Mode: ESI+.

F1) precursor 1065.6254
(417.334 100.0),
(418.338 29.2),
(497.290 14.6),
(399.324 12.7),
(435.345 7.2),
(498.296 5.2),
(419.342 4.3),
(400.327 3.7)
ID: Fragment formulas: 435.345 C27H47O4+, 417.334 C27H45O3+, 399.324 C27H43O2+. The ion is C54H97O16S2+. Likely class: Steroids and steroid derivatives. (p = 1.00). Retention 4.8 min.
Possible structures for C27H48O8S [2M+H]+ (probability): 5b-Cyprinol sulfate, CC(CCCC(CO)COS(=O)(=O)O)C1CCC2C3C(O)CC4CC(O)CCC4(C)C3CC(O)C12C, p=0.24; CC(CCCC(CO)COS(=O)(=O)O)C1CCC2C3C(O)CC4CC(O)CCC4(C)C3C(O)CC12C, p=0.07; CC(CCCC(C)(O)COS(=O)(=O)O)C1CCC2C3C(O)CC4CC(O)CCC4(C)C3CC(O)C12C, p=0.03; not listed, p=0.66

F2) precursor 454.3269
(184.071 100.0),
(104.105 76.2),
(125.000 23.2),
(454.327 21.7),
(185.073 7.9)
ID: Assigned ions: 184.071 C5H15NO4P+, 125.000 C2H6O4P+. The ion is C22H49NO6P+. Likely class: Glycerophospholipids. (p = 0.97). Retention 5.5 min.

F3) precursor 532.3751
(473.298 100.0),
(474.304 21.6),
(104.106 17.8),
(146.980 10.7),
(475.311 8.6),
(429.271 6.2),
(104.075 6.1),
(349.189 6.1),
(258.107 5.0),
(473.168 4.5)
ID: Main product ions: 473.298 C23H47NaO6P+, 146.980 C2H5NaO4P+, 104.106 C5H14NO+. [M+Na]+ of C26H56NO6P. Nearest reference: LPC O-18:0; the fit is partial. Branching and the place of the chain on the backbone are not determined. Belongs to ether lysophosphatidylcholine. Retention 6.6 min.

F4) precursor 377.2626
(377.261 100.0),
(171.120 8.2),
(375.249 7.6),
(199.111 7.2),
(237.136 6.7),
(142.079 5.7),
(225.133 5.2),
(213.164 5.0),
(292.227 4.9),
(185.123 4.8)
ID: Unknown. Retention 6.8 min.

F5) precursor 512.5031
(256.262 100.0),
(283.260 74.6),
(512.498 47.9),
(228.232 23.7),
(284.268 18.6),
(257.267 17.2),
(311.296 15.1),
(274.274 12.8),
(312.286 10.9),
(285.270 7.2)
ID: The ion is C32H66NO3+. (p = 0.99). Retention 7.6 min.

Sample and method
Source given for the study: animalia
Acquired on: maXis
Preparation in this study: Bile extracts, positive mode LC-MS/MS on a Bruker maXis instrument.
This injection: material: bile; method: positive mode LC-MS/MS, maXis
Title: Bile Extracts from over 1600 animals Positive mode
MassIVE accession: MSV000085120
